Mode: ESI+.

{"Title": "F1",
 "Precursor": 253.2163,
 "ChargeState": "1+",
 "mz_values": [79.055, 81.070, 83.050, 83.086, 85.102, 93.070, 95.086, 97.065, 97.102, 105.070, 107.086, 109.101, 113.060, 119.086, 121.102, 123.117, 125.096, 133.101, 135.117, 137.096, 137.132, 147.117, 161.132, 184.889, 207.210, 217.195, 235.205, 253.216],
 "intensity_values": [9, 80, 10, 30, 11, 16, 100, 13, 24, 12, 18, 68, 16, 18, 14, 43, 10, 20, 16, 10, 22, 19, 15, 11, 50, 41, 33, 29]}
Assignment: Assigned ions: 235.205 C16H27O+, 217.195 C16H25+, 123.117 C9H15+, 109.101 C8H13+, 95.086 C7H11+, 81.070 C6H9+. Level 3: related to FA 20:2, with -C4H8 (-56.0626 Da). Formula C16H28O2, [M+H]+. Suggests C4H8 fewer (shorter chain). The link is tentative. Observed at 5.6 min.

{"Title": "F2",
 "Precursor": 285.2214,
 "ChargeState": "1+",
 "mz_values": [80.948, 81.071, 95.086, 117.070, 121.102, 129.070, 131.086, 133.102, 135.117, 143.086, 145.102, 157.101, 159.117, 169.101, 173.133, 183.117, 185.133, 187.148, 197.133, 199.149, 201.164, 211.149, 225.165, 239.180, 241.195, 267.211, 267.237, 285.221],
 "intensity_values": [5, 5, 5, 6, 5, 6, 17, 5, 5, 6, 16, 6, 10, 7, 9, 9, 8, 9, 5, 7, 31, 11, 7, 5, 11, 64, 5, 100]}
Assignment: Composition C20H29O+; not identified further. Class: Fatty Acyls. Observed at 7.8 min.

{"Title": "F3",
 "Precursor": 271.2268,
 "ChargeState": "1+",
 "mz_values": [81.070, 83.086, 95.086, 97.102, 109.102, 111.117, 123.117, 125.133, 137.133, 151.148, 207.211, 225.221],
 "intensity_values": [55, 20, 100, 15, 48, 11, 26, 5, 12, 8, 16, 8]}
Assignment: Ion C16H31O3+, likely [M+H]+ of C16H30O3; structure open. Observed at 5.6 min.

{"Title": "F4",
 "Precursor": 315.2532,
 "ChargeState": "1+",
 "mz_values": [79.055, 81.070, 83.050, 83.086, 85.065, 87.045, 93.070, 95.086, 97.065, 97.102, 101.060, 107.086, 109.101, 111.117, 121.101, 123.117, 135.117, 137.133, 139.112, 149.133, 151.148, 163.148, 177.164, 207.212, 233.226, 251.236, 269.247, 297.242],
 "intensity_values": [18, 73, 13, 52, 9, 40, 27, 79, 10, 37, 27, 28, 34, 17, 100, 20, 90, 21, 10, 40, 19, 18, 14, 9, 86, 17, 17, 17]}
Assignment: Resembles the [M+H]+ spectrum of Avocadene 2-acetate (C=CCCCCCCCCCCCC(O)CC(CO)OC(C)=O, m/z 329.2686); the precursor differs by -CH2. So [M+H]+ of C18H34O4. Probably one CH2 fewer (demethylated form or lower homolog); the site is not known. The link is tentative. Observed at 6.0 min.

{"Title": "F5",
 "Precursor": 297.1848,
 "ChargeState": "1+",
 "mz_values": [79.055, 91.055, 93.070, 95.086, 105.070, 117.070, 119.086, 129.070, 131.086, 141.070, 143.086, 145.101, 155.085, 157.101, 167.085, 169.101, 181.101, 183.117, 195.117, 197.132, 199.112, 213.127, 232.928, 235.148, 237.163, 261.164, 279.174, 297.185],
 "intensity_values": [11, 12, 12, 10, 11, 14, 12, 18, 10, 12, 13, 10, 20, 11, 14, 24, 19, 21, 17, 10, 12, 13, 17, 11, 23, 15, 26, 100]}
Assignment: Composition C20H25O2+; not identified further. Observed at 6.4 min.

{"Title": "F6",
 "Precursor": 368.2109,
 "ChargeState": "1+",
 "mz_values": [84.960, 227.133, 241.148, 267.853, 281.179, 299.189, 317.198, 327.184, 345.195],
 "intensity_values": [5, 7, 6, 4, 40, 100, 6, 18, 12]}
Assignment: Unassigned. Observed at 5.6 min.

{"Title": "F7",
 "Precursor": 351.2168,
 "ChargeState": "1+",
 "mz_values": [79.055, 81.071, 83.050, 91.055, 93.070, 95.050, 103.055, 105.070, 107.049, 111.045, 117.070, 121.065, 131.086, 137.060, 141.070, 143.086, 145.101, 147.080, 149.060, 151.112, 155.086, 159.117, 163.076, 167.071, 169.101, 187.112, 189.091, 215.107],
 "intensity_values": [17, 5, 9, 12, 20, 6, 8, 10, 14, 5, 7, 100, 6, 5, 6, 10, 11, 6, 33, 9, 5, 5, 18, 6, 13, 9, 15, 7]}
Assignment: Composition C20H31O5+; not identified further. Observed at 4.6 min.

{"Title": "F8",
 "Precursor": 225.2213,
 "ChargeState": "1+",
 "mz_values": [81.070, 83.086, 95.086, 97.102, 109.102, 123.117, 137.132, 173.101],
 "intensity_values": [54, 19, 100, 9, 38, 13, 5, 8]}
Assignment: Composition C15H29O+; not identified further. Observed at 5.6 min.

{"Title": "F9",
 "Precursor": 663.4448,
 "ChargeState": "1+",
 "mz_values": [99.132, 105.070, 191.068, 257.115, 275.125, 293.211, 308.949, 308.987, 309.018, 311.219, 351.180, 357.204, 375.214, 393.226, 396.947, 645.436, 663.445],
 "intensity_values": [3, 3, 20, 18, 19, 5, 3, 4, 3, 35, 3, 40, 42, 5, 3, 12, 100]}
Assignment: Ion C36H64NaO9+, likely [M+Na]+ of C36H64O9; structure open. Observed at 6.6 min.

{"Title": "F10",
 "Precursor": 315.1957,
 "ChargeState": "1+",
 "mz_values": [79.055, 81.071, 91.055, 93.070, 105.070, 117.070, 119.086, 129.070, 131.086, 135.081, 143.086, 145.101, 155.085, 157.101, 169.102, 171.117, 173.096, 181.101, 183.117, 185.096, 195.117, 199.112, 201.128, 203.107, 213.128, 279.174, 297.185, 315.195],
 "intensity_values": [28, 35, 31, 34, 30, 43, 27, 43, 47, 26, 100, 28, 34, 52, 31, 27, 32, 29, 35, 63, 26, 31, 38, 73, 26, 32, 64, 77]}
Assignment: Peaks explained: 297.185 C20H25O2+, 203.107 C13H15O2+, 143.086 C11H11+. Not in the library, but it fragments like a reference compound (CCCCC=CC=CC1=C(C=CCCCCC(=O)O)CCC1=O) offset by -2.0157 = -H2. So [M+H]+ of C20H26O3. Treat the relationship as a lead only. Observed at 6.3 min.

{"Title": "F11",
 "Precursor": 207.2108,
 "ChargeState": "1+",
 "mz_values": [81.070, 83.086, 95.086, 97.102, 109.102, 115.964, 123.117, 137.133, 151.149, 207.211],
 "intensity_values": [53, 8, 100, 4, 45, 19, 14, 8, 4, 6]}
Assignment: Composition C15H27+; not identified further. Observed at 5.6 min.

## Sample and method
Sample origin: Stachytarpheta cayennensis
MS platform: Q Exactive
Preparation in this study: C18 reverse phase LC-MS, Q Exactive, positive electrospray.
Latitude and longitude as deposited: 21.64 N, 158.07 W
Material: plant
Extract: methanol-water (4:1)
Method: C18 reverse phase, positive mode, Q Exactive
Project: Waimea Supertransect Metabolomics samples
